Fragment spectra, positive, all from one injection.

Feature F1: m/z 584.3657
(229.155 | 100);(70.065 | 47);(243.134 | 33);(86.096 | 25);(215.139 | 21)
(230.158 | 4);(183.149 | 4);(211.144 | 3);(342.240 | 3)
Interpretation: Tentative composition C28H50N5O8+. (p = 0.71). Elutes at 3.9 min.
Annotated peaks: m/z 243.134 C11H19N2O4+; m/z 229.155 C11H21N2O3+; m/z 215.139 C10H19N2O3+; m/z 86.096 C5H12N+; m/z 70.065 C4H8N+

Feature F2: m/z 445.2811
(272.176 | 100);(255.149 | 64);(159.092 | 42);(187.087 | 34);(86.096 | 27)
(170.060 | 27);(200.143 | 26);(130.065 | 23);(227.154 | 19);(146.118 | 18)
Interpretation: C24H37N4O4+; most likely C24H36N4O4 as [M+H]+. No structure assigned. (p = 0.98). Elutes at 4.5 min.
Annotated peaks: m/z 272.176 C16H22N3O+; m/z 255.149 C16H19N2O+; m/z 227.154 C15H19N2+; m/z 200.143 C14H18N+; m/z 187.087 C11H11N2O+; m/z 170.060 C11H8NO+; m/z 159.092 C10H11N2+; m/z 146.118 C7H16NO2+; m/z 130.065 C9H8N+; m/z 86.096 C5H12N+

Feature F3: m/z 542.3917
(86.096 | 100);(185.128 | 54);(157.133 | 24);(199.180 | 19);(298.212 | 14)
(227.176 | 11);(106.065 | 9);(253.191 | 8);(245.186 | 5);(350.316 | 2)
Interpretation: C27H52N5O6+; most likely C27H51N5O6 as [M+H]+. No structure assigned. (p = 0.98). Elutes at 4.1 min.
Annotated peaks: m/z 298.212 C15H28N3O3+; m/z 253.191 C14H25N2O2+; m/z 245.186 C12H25N2O3+; m/z 227.176 C12H23N2O2+; m/z 199.180 C11H23N2O+; m/z 185.128 C9H17N2O2+; m/z 157.133 C8H17N2O+; m/z 106.065 C7H8N+; m/z 86.096 C5H12N+

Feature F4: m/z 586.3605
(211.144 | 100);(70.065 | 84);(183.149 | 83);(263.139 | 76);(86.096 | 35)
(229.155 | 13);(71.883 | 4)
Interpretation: The ion is C31H48N5O6+. (p = 1.00). Elutes at 4.1 min.
Annotated peaks: m/z 263.139 C14H19N2O3+; m/z 229.155 C11H21N2O3+; m/z 211.144 C11H19N2O2+; m/z 183.149 C10H19N2O+; m/z 86.096 C5H12N+; m/z 70.065 C4H8N+

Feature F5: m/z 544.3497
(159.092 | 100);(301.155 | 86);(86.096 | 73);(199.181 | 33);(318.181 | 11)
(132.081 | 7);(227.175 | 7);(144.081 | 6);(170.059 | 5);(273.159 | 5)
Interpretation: C29H46N5O5+; most likely C29H45N5O5 as [M+H]+. No structure assigned. Class: Polypeptides. (p = 0.99). Elutes at 4.2 min.
Annotated peaks: m/z 318.181 C17H24N3O3+; m/z 301.155 C17H21N2O3+; m/z 273.159 C16H21N2O2+; m/z 227.175 C12H23N2O2+; m/z 199.181 C11H23N2O+; m/z 170.059 C11H8NO+; m/z 159.092 C10H11N2+; m/z 144.081 C10H10N+; m/z 132.081 C9H10N+; m/z 86.096 C5H12N+

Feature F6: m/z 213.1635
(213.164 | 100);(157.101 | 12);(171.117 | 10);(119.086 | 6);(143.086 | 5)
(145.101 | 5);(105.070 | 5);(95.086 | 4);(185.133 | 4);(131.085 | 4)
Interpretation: The ion is C16H21+. (p = 1.00). Elutes at 5.6 min.
Annotated peaks: m/z 213.164 C16H21+ precursor; m/z 185.133 C14H17+ loss of C2H4; m/z 171.117 C13H15+ loss of C3H6; m/z 157.101 C12H13+ loss of C4H8; m/z 145.101 C11H13+ loss of C5H8; m/z 143.086 C11H11+ loss of C5H10; m/z 131.085 C10H11+ loss of C6H10; m/z 119.086 C9H11+ loss of C7H10; m/z 105.070 C8H9+; m/z 95.086 C7H11+

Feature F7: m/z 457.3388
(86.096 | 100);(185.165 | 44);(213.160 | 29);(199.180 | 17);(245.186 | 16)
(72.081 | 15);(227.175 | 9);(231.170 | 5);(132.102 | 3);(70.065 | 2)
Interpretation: The ion is C23H45N4O5+. (p = 1.00). Elutes at 3.8 min.
Annotated peaks: m/z 245.186 C12H25N2O3+; m/z 231.170 C11H23N2O3+; m/z 227.175 C12H23N2O2+; m/z 213.160 C11H21N2O2+; m/z 199.180 C11H23N2O+; m/z 185.165 C10H21N2O+; m/z 86.096 C5H12N+; m/z 72.081 C4H10N+

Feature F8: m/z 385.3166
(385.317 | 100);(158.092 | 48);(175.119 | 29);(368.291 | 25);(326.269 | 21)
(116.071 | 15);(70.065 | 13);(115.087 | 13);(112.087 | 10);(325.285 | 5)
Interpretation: C20H41N4O3+; most likely C20H40N4O3 as [M+H]+. No structure assigned. Class: Carboxylic acids and derivatives. (p = 0.99). Elutes at 5.7 min.
Annotated peaks: m/z 385.317 C20H41N4O3+ precursor; m/z 368.291 C20H38N3O3+ loss of NH3; m/z 326.269 C19H36NO3+ loss of CH5N3; m/z 325.285 C19H37N2O2+ loss of CH4N2O; m/z 175.119 C6H15N4O2+; m/z 158.092 C6H12N3O2+; m/z 116.071 C5H10NO2+; m/z 115.087 C5H11N2O+; m/z 112.087 C5H10N3+; m/z 70.065 C4H8N+
Candidates for C20H40N4O3 [M+H]+, with the chance of each: C14:0 N-Acyl Arginine, CCCCCCCCCCCCCC(=O)NC(CCCN=C(N)N)C(=O)O, p=21%; not listed, p=79%

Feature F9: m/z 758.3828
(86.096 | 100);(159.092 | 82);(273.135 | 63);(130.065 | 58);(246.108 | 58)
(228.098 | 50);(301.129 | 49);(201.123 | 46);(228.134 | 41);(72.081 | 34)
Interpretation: C35H52N9O10+; most likely C35H51N9O10 as [M+H]+. No structure assigned. Class: Carboxylic acids and derivatives. (p = 0.92). Elutes at 3.8 min.
Annotated peaks: m/z 301.129 C15H17N4O3+; m/z 273.135 C14H17N4O2+; m/z 246.108 C9H16N3O5+; m/z 228.134 C10H18N3O3+; m/z 228.098 C9H14N3O4+; m/z 201.123 C9H17N2O3+; m/z 159.092 C10H11N2+; m/z 130.065 C9H8N+; m/z 86.096 C5H12N+; m/z 72.081 C4H10N+

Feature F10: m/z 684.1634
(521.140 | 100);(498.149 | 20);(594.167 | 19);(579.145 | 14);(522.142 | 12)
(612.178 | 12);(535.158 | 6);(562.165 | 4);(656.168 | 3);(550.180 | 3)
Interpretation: No annotation. Elutes at 5.6 min.

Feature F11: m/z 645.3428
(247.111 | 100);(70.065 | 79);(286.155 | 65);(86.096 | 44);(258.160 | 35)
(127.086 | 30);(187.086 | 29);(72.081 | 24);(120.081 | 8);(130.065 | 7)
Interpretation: The ion is C32H49N6O6S+. Class: Polypeptides. (p = 0.98). Elutes at 4.0 min.
Annotated peaks: m/z 258.160 C15H20N3O+; m/z 187.086 C11H11N2O+; m/z 130.065 C9H8N+; m/z 127.086 C6H11N2O+; m/z 120.081 C8H10N+; m/z 86.096 C5H12N+; m/z 72.081 C4H10N+; m/z 70.065 C4H8N+

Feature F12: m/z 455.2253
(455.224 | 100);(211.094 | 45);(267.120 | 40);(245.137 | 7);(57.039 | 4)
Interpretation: The ion is C21H36NaO9+. (p = 0.91). Elutes at 5.0 min.
Annotated peaks: m/z 455.224 C21H36NaO9+ precursor; m/z 267.120 C12H20NaO5+; m/z 211.094 C9H16NaO4+

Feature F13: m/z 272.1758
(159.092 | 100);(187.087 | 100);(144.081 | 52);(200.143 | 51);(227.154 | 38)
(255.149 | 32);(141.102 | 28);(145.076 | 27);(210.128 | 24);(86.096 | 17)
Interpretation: The ion is C16H22N3O+. May be an in-source fragment. (p = 0.94). Elutes at 4.0 min.
Annotated peaks: m/z 255.149 C16H19N2O+ loss of NH3; m/z 227.154 C15H19N2+ loss of CH3NO; m/z 210.128 C15H16N+ loss of CH6N2O; m/z 200.143 C14H18N+ loss of C2H4N2O; m/z 187.087 C11H11N2O+ loss of C5H11N; m/z 159.092 C10H11N2+; m/z 145.076 C9H9N2+; m/z 144.081 C10H10N+; m/z 141.102 C7H13N2O+; m/z 86.096 C5H12N+

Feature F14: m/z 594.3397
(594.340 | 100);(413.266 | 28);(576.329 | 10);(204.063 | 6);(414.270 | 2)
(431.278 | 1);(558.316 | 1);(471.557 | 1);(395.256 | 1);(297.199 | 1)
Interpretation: C33H49NO7, seen as [M+Na]+. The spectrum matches Tyr-CA, C(Cc1ccc(O)cc1)(NC(=O)CCC(C)C1CCC2C3C(O)CC4CC(O)CCC4(C)C3CC(O)C12C)C(=O)O (MSI level 2). Stereochemistry is not determined. Elutes at 5.2 min.
Annotated peaks: m/z 594.340 C33H49NNaO7+ precursor; m/z 576.329 C33H47NNaO6+ loss of H2O; m/z 431.278 C26H39O5+; m/z 413.266 C24H38NaO4+; m/z 395.256 C24H36NaO3+; m/z 204.063 C9H11NNaO3+

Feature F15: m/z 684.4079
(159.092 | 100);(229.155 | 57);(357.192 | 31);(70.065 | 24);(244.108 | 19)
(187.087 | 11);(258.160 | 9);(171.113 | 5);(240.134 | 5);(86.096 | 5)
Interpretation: C35H54N7O7+; most likely C35H53N7O7 as [M+H]+. No structure assigned. Class: Polypeptides. (p = 0.99). Elutes at 4.1 min.
Annotated peaks: m/z 258.160 C15H20N3O+; m/z 244.108 C13H14N3O2+; m/z 240.134 C11H18N3O3+; m/z 229.155 C11H21N2O3+; m/z 187.087 C11H11N2O+; m/z 171.113 C8H15N2O2+; m/z 159.092 C10H11N2+; m/z 86.096 C5H12N+; m/z 70.065 C4H8N+

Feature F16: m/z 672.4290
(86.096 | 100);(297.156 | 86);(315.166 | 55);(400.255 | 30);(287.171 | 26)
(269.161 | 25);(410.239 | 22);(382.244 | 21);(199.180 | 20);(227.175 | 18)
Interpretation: C31H58N7O9+; most likely C31H57N7O9 as [M+H]+. No structure assigned. Class: Carboxylic acids and derivatives. (p = 0.99). Elutes at 3.8 min.
Annotated peaks: m/z 297.156 C13H21N4O4+; m/z 287.171 C12H23N4O4+; m/z 269.161 C12H21N4O3+; m/z 227.175 C12H23N2O2+; m/z 199.180 C11H23N2O+; m/z 86.096 C5H12N+

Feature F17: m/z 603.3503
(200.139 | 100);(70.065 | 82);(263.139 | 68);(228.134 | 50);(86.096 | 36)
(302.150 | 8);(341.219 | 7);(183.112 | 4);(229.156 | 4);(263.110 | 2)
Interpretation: C30H47N6O7+; most likely C30H46N6O7 as [M+H]+. No structure assigned. (p = 0.92). Elutes at 3.9 min.
Annotated peaks: m/z 341.219 C16H29N4O4+; m/z 302.150 C16H20N3O3+; m/z 263.139 C14H19N2O3+; m/z 228.134 C10H18N3O3+; m/z 200.139 C9H18N3O2+; m/z 183.112 C9H15N2O2+; m/z 86.096 C5H12N+; m/z 70.065 C4H8N+
Candidates for C30H46N6O7 [M+H]+, with the chance of each: CCC(C)C(NC(=O)C(N)CC(N)=O)C(=O)NC(C(=O)N1CCCC1C(=O)NC(Cc1ccccc1)C(=O)O)C(C)CC (in silico), p=11%; not listed, p=89%

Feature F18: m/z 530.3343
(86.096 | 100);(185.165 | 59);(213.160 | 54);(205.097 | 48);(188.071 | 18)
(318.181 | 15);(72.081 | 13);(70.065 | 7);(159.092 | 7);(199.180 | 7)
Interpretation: C28H44N5O5+; most likely C28H43N5O5 as [M+H]+. No structure assigned. Class: Polypeptides. (p = 0.99). Elutes at 3.9 min.
Annotated peaks: m/z 318.181 C17H24N3O3+; m/z 213.160 C11H21N2O2+; m/z 205.097 C11H13N2O2+; m/z 199.180 C11H23N2O+; m/z 188.071 C11H10NO2+; m/z 185.165 C10H21N2O+; m/z 159.092 C10H11N2+; m/z 86.096 C5H12N+; m/z 72.081 C4H10N+; m/z 70.065 C4H8N+

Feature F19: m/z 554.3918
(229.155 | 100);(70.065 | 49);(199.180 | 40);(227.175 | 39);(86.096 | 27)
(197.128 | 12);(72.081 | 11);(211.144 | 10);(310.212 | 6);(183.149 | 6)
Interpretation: C28H52N5O6+; most likely C28H51N5O6 as [M+H]+. No structure assigned. Class: Polypeptides. (p = 0.95). Elutes at 3.9 min.
Annotated peaks: m/z 310.212 C16H28N3O3+; m/z 229.155 C11H21N2O3+; m/z 227.175 C12H23N2O2+; m/z 211.144 C11H19N2O2+; m/z 199.180 C11H23N2O+; m/z 197.128 C10H17N2O2+; m/z 183.149 C10H19N2O+; m/z 86.096 C5H12N+; m/z 72.081 C4H10N+; m/z 70.065 C4H8N+

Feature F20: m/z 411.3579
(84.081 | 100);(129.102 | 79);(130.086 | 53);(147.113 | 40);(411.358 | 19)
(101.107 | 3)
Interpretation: C24H47N2O3+; most likely C24H46N2O3 as [M+H]+. No structure assigned. Class: Carboxylic acids and derivatives. (p = 1.00). Elutes at 6.3 min.
Annotated peaks: m/z 411.358 C24H47N2O3+ precursor; m/z 147.113 C6H15N2O2+; m/z 130.086 C6H12NO2+; m/z 129.102 C6H13N2O+; m/z 84.081 C5H10N+

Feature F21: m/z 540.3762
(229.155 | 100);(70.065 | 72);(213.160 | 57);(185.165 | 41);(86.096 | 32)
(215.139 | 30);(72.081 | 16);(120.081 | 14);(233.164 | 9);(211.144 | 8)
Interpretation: C27H50N5O6+; most likely C27H49N5O6 as [M+H]+. No structure assigned. (p = 0.98). Elutes at 3.7 min.
Annotated peaks: m/z 233.164 C14H21N2O+; m/z 229.155 C11H21N2O3+; m/z 215.139 C10H19N2O3+; m/z 213.160 C11H21N2O2+; m/z 211.144 C11H19N2O2+; m/z 185.165 C10H21N2O+; m/z 120.081 C8H10N+; m/z 86.096 C5H12N+; m/z 72.081 C4H10N+; m/z 70.065 C4H8N+

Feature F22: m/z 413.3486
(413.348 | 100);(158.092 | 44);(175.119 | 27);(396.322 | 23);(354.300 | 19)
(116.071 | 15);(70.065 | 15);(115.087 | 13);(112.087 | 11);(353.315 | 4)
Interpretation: C22H45N4O3+; most likely C22H44N4O3 as [M+H]+. No structure assigned. Class: Carboxylic acids and derivatives. (p = 0.96). Elutes at 6.2 min.
Annotated peaks: m/z 413.348 C22H45N4O3+ precursor; m/z 396.322 C22H42N3O3+ loss of NH3; m/z 354.300 C21H40NO3+ loss of CH5N3; m/z 175.119 C6H15N4O2+; m/z 158.092 C6H12N3O2+; m/z 116.071 C5H10NO2+; m/z 115.087 C5H11N2O+; m/z 112.087 C5H10N3+; m/z 70.065 C4H8N+
Candidates for C22H44N4O3 [M+H]+, with the chance of each: C16:0 N-Acyl Arginine, CCCCCCCCCCCCCCCC(=O)NC(CCCN=C(N)N)C(=O)O, p=16%; not listed, p=84%

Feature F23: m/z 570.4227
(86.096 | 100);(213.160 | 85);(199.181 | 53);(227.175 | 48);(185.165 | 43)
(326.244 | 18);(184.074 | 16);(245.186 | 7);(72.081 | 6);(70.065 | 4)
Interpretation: C29H56N5O6+; most likely C29H55N5O6 as [M+H]+. No structure assigned. (p = 0.98). Elutes at 4.2 min.
Annotated peaks: m/z 326.244 C17H32N3O3+; m/z 245.186 C12H25N2O3+; m/z 227.175 C12H23N2O2+; m/z 213.160 C11H21N2O2+; m/z 199.181 C11H23N2O+; m/z 185.165 C10H21N2O+; m/z 86.096 C5H12N+; m/z 72.081 C4H10N+

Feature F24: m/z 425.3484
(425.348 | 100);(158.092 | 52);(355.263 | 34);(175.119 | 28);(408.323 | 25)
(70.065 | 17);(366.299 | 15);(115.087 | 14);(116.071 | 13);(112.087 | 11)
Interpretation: C23H45N4O3+; most likely C23H44N4O3 as [M+H]+. No structure assigned. Class: Carboxylic acids and derivatives. (p = 0.91). Elutes at 6.2 min.
Annotated peaks: m/z 425.348 C23H45N4O3+ precursor; m/z 408.323 C23H42N3O3+ loss of NH3; m/z 366.299 C20H38N4O2+•; m/z 175.119 C6H15N4O2+; m/z 158.092 C6H12N3O2+; m/z 116.071 C5H10NO2+; m/z 115.087 C5H11N2O+; m/z 112.087 C5H10N3+; m/z 70.065 C4H8N+

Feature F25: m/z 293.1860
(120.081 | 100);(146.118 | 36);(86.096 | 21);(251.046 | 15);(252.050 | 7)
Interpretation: C16H25N2O3+; most likely C16H24N2O3 as [M+H]+. No structure assigned. Class: Carboxylic acids and derivatives. (p = 0.97). Elutes at 3.9 min.
Annotated peaks: m/z 146.118 C7H16NO2+; m/z 120.081 C8H10N+; m/z 86.096 C5H12N+
Candidates for C16H24N2O3 [M+H]+, with the chance of each: COC(=O)C(CC(C)C)NC(=O)C(N)Cc1ccccc1, p=46%; COC(=O)C(Cc1ccccc1)NC(=O)C(N)CC(C)C, p=7%; CCC(C)C(NC(=O)C(N)Cc1ccccc1)C(=O)OC (in silico), p=3%; not listed, p=44%

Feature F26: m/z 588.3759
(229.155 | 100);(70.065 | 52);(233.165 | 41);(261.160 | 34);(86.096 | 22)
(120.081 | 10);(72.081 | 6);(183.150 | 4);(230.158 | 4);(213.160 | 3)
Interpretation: The ion is C31H50N5O6+. (p = 0.99). Elutes at 4.0 min.
Annotated peaks: m/z 261.160 C15H21N2O2+; m/z 233.165 C14H21N2O+; m/z 229.155 C11H21N2O3+; m/z 183.150 C10H19N2O+; m/z 120.081 C8H10N+; m/z 86.096 C5H12N+; m/z 72.081 C4H10N+; m/z 70.065 C4H8N+

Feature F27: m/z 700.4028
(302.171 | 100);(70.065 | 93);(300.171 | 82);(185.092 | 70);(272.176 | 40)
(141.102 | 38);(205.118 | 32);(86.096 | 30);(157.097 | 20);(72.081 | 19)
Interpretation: C35H54N7O8+; most likely C35H53N7O8 as [M+H]+. No structure assigned. Class: Polypeptides. (p = 0.99). Elutes at 3.9 min.
Annotated peaks: m/z 302.171 C13H24N3O5+; m/z 300.171 C17H22N3O2+; m/z 272.176 C16H22N3O+; m/z 205.118 C8H17N2O4+; m/z 185.092 C8H13N2O3+; m/z 157.097 C7H13N2O2+; m/z 141.102 C7H13N2O+; m/z 86.096 C5H12N+; m/z 72.081 C4H10N+; m/z 70.065 C4H8N+

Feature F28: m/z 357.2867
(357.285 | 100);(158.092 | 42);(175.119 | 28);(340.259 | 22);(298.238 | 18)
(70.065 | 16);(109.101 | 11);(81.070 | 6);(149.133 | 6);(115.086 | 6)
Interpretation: C18H36N4O3, [M+H]+: Arg-C12:0 or an isomer (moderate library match). CCCCCCCCCCCC(=O)NC(CCCNC(=N)N)C(=O)O Branching and double-bond position are not determined by this spectrum. (Organic acids and derivatives / Carboxylic acids and derivatives). Elutes at 5.1 min.
Annotated peaks: m/z 357.285 C18H37N4O3+ precursor; m/z 340.259 C18H34N3O3+ loss of NH3; m/z 298.238 C17H32NO3+ loss of CH5N3; m/z 175.119 C6H15N4O2+; m/z 158.092 C6H12N3O2+; m/z 115.086 C5H11N2O+; m/z 109.101 C8H13+; m/z 81.070 C6H9+; m/z 70.065 C4H8N+

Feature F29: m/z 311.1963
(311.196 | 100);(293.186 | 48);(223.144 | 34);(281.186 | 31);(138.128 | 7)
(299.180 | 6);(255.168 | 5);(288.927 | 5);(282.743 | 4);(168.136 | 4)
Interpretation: The ion is C16H27N2O4+. (p = 0.99). Elutes at 4.7 min.
Annotated peaks: m/z 311.196 C16H27N2O4+ precursor; m/z 293.186 C16H25N2O3+ loss of H2O; m/z 281.186 C15H25N2O3+ loss of CH2O; m/z 223.144 C12H19N2O2+ loss of C4H8O2; m/z 138.128 C9H16N+

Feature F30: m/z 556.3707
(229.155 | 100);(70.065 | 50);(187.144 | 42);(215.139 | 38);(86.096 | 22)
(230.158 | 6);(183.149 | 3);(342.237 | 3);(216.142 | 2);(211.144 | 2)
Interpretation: The ion is C27H50N5O7+. Class: Polypeptides. (p = 0.99). Elutes at 3.8 min.
Annotated peaks: m/z 229.155 C11H21N2O3+; m/z 215.139 C10H19N2O3+; m/z 187.144 C9H19N2O2+; m/z 86.096 C5H12N+; m/z 70.065 C4H8N+

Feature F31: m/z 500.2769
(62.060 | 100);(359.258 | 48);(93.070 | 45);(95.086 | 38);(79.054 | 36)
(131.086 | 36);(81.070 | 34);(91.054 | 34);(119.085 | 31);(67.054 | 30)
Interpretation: lysophosphatidylethanolamine; LPE 20:5; C25H42NO7P; [M+H]+. Double-bond position and branching are not determined. Elutes at 6.3 min.
Annotated peaks: m/z 359.258 C23H35O3+; m/z 131.086 C10H11+; m/z 119.085 C9H11+; m/z 95.086 C7H11+; m/z 93.070 C7H9+; m/z 91.054 C7H7+; m/z 81.070 C6H9+; m/z 79.054 C6H7+; m/z 67.054 C5H7+; m/z 62.060 C2H8NO+

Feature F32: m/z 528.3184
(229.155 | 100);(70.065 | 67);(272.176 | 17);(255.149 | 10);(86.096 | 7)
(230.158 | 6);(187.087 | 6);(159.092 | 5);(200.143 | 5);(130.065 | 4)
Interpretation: The ion is C28H42N5O5+. (p = 0.99). Elutes at 4.0 min.
Annotated peaks: m/z 272.176 C16H22N3O+; m/z 255.149 C16H19N2O+; m/z 229.155 C11H21N2O3+; m/z 200.143 C14H18N+; m/z 187.087 C11H11N2O+; m/z 159.092 C10H11N2+; m/z 86.096 C5H12N+; m/z 70.065 C4H8N+

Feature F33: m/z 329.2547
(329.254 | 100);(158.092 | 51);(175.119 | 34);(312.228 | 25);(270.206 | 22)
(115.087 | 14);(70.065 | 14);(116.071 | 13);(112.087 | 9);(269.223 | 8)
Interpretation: [M+H]+ of C10:0 N-Acyl Arginine (C16H32N4O3); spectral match. CCCCCCCCCC(=O)NC(CCCN=C(N)N)C(=O)O. Elutes at 4.5 min.
Annotated peaks: m/z 329.254 C16H33N4O3+ precursor; m/z 312.228 C16H30N3O3+ loss of NH3; m/z 270.206 C15H28NO3+ (*CCCC(NC(=O)CCCCCCCCC)C(=O)O); m/z 269.223 C15H29N2O2+ loss of CH4N2O; m/z 175.119 C6H15N4O2+ (*NC(CCCN=C(N)N)C(=O)O); m/z 158.092 C6H12N3O2+ (*C(CCCN=C(N)N)C(=O)O); m/z 116.071 C5H10NO2+; m/z 115.087 C5H11N2O+; m/z 112.087 C5H10N3+; m/z 70.065 C4H8N+

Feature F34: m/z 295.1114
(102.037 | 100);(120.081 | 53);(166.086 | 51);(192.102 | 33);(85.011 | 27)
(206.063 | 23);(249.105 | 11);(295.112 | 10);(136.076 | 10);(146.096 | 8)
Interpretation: C14H19N2O3S+; most likely C14H18N2O3S as [M+H]+. No structure assigned. Class: Carboxylic acids and derivatives. (p = 0.92). Elutes at 3.9 min.
Annotated peaks: m/z 295.112 C14H19N2O3S+ precursor; m/z 249.105 C13H17N2OS+ loss of CH2O2; m/z 206.063 C11H12NOS+ loss of C3H7NO2; m/z 192.102 C11H14NO2+; m/z 166.086 C9H12NO2+; m/z 146.096 C10H12N+; m/z 136.076 C8H10NO+; m/z 120.081 C8H10N+; m/z 102.037 C4H8NS+; m/z 85.011 C4H5S+
Candidates for C14H18N2O3S [M+H]+, with the chance of each: CC1NC(C(=O)NC(Cc2ccccc2)C(=O)O)CS1, p=20%; not listed, p=80%

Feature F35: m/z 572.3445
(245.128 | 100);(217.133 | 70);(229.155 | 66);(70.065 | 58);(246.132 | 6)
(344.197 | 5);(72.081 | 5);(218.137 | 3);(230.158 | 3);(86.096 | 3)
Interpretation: C30H46N5O6+; most likely C30H45N5O6 as [M+H]+. No structure assigned. (p = 0.99). Elutes at 3.8 min.
Annotated peaks: m/z 344.197 C19H26N3O3+; m/z 245.128 C14H17N2O2+; m/z 229.155 C11H21N2O3+; m/z 217.133 C13H17N2O+; m/z 72.081 C4H10N+; m/z 70.065 C4H8N+
Candidates for C30H45N5O6 [M+H]+, with the chance of each: CCC(C)C(NC(=O)C1CCCN1C(=O)C(NC(=O)C(Cc1ccccc1)NC(=O)C1CCCN1)C(C)C)C(=O)O (in silico), p=15%; not listed, p=85%

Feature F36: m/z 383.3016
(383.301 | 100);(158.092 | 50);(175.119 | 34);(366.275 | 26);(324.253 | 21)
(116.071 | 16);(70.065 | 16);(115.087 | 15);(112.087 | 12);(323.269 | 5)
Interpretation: C20H39N4O3+; most likely C20H38N4O3 as [M+H]+. No structure assigned. Class: Carboxylic acids and derivatives. (p = 0.98). Elutes at 5.3 min.
Annotated peaks: m/z 383.301 C20H39N4O3+ precursor; m/z 366.275 C20H36N3O3+ loss of NH3; m/z 324.253 C19H34NO3+ loss of CH5N3; m/z 323.269 C19H35N2O2+ loss of CH4N2O; m/z 175.119 C6H15N4O2+; m/z 158.092 C6H12N3O2+; m/z 116.071 C5H10NO2+; m/z 115.087 C5H11N2O+; m/z 112.087 C5H10N3+; m/z 70.065 C4H8N+

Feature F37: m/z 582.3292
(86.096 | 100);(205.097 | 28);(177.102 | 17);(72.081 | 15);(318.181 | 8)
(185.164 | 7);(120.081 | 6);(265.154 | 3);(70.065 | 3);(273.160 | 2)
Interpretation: C31H44N5O6+; most likely C31H43N5O6 as [M+H]+. No structure assigned. (p = 0.98). Elutes at 4.2 min.
Annotated peaks: m/z 318.181 C17H24N3O3+; m/z 205.097 C11H13N2O2+; m/z 185.164 C10H21N2O+; m/z 177.102 C10H13N2O+; m/z 120.081 C8H10N+; m/z 86.096 C5H12N+; m/z 72.081 C4H10N+
Candidates for C31H43N5O6 [M+H]+, with the chance of each: CCC(C)C(NC(=O)C(Cc1ccccc1)NC(=O)CN)C(=O)NC(C(=O)NC(Cc1ccccc1)C(=O)O)C(C)C (in silico), p=20%; not listed, p=80%

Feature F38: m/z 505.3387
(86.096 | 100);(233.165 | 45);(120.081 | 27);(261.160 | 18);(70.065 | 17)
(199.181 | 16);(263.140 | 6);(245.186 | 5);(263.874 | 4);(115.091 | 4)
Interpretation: C27H45N4O5+; most likely C27H44N4O5 as [M+H]+. No structure assigned. (p = 0.95). Elutes at 4.2 min.
Annotated peaks: m/z 263.140 C14H19N2O3+; m/z 261.160 C15H21N2O2+; m/z 245.186 C12H25N2O3+; m/z 233.165 C14H21N2O+; m/z 199.181 C11H23N2O+; m/z 120.081 C8H10N+; m/z 86.096 C5H12N+; m/z 70.065 C4H8N+

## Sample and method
Organism listed for the study: Mammalia
Instrument: Q Exactive
Sample metadata: method: LC-MS/MS, Q Exactive, DDA; material: in vitro digested food; extract: 50% methanol
Project: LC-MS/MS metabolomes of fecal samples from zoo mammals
Keywords: Feces
